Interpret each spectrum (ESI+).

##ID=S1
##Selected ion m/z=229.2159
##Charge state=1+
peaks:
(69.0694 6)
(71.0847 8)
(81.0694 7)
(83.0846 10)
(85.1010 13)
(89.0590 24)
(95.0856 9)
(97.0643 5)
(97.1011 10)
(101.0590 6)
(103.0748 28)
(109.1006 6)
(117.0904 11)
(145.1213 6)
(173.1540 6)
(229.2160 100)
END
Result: The ion is C14H29O2+. Likely class: Fatty Acyls. (p = 1.00). Retention time: 14.2 min.
Annotated peaks: 69.0694 C5H9+; 71.0847 C5H11+; 81.0694 C6H9+; 83.0846 C6H11+; 85.1010 C6H13+; 95.0856 C7H11+; 97.0643 C6H9O+; 97.1011 C7H13+; 101.0590 C5H9O2+; 103.0748 C5H11O2+; 109.1006 C8H13+; 117.0904 C6H13O2+; 145.1213 C8H17O2+ loss of C6H12; 173.1540 C10H21O2+ loss of C4H8; 229.2160 C14H29O2+ precursor

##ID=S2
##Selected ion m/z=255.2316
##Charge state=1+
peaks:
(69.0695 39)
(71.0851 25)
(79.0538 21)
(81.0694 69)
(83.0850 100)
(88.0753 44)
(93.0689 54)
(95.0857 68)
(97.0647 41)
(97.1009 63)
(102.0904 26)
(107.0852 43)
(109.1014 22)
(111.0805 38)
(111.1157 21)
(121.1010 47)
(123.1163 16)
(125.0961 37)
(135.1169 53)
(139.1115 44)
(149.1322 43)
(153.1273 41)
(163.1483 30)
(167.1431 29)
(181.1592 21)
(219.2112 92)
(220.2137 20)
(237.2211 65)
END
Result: The ion is C16H31O2+. Likely class: Fatty Acyls. (p = 1.00). Retention time: 14.5 min.
Annotated peaks: 69.0695 C5H9+; 71.0851 C5H11+; 79.0538 C6H7+; 81.0694 C6H9+; 83.0850 C6H11+; 93.0689 C7H9+; 95.0857 C7H11+; 97.0647 C6H9O+; 97.1009 C7H13+; 107.0852 C8H11+; 109.1014 C8H13+; 111.0805 C7H11O+; 111.1157 C8H15+; 121.1010 C9H13+; 123.1163 C9H15+; 125.0961 C8H13O+; 135.1169 C10H15+; 139.1115 C9H15O+; 153.1273 C10H17O+; 167.1431 C11H19O+ loss of C5H12O; 181.1592 C12H21O+ loss of C4H10O; 237.2211 C16H29O+ loss of H2O

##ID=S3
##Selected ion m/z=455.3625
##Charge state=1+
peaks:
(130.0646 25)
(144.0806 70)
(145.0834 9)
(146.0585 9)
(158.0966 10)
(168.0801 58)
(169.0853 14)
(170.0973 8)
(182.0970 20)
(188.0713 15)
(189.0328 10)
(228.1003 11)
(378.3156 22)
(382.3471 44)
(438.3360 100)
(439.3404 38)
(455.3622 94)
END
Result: Likely formula C29H46N2O2 ([M+H]+, ion C29H47N2O2+). (p = 0.95). Retention time: 14.5 min.
Annotated peaks: 130.0646 C9H8N+; 144.0806 C10H10N+; 158.0966 C11H12N+; 168.0801 C12H10N+; 182.0970 C13H12N+; 378.3156 C27H40N+ loss of C2H7NO2; 382.3471 C27H44N+ loss of C2H3NO2; 438.3360 C29H44NO2+ loss of NH3; 455.3622 C29H47N2O2+ precursor
Structure candidates for C29H46N2O2 [M+H]+, most likely first: CCCCCCCCCCCCCCCCCC1NC(C(=O)O)Cc2c1[nH]c1ccccc21 (in silico), p=0.20; not listed, p=0.80

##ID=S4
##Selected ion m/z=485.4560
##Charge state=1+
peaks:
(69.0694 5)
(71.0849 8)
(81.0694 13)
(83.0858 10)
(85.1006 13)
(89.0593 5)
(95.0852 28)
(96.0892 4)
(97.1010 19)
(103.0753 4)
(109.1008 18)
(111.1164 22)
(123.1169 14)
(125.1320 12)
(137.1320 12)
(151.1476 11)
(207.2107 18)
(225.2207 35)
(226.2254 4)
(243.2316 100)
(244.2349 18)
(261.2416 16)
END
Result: The ion is C30H61O4+. (p = 0.99). Retention time: 14.8 min.
Annotated peaks: 69.0694 C5H9+; 71.0849 C5H11+; 81.0694 C6H9+; 83.0858 C6H11+; 85.1006 C6H13+; 95.0852 C7H11+; 97.1010 C7H13+; 109.1008 C8H13+; 111.1164 C8H15+; 123.1169 C9H15+; 125.1320 C9H17+; 137.1320 C10H17+; 151.1476 C11H19+; 207.2107 C15H27+; 225.2207 C15H29O+; 243.2316 C15H31O2+; 261.2416 C15H33O3+

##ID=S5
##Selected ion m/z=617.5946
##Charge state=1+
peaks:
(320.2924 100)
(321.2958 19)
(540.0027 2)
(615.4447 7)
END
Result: The ion is C38H78N2NaO2+. (p = 0.94). Retention time: 17.4 min.
Annotated peaks: 320.2924 C19H39NNaO+

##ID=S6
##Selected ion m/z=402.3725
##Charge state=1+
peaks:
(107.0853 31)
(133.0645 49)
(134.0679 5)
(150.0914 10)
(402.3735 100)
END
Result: Likely formula C27H47NO ([M+H]+, ion C27H48NO+). Likely class: Benzene and substituted derivatives. (p = 0.99). Retention time: 19.4 min.
Annotated peaks: 107.0853 C8H11+; 133.0645 C9H9O+; 150.0914 C9H12NO+; 402.3735 C27H48NO+ precursor
Structure candidates for C27H47NO [M+H]+, most likely first: 2,3-dimethyl-N-octadecylbenzamide, CCCCCCCCCCCCCCCCCCNC(=O)c1cccc(C)c1C, p=0.11; CCCCCCCCCCCCCCCCCCNC(=O)c1cc(C)cc(C)c1 (in silico), p=0.03; CCCCCCCCCCCCCCCCCCNC(=O)c1ccc(C)cc1C (in silico), p=0.03; not listed, p=0.83

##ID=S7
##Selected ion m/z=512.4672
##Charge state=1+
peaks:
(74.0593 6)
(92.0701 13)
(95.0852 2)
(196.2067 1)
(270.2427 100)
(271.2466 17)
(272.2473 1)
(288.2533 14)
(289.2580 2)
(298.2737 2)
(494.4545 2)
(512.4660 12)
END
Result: Tentative composition C31H62NO4+. (p = 0.87). Retention time: 19.5 min.
Annotated peaks: 74.0593 C3H8NO+; 92.0701 C3H10NO2+; 270.2427 C16H32NO2+; 288.2533 C16H34NO3+; 512.4660 C31H62NO4+ precursor

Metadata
MS platform: impact II
This injection: method: positive mode, impact II; run type: blank
Project: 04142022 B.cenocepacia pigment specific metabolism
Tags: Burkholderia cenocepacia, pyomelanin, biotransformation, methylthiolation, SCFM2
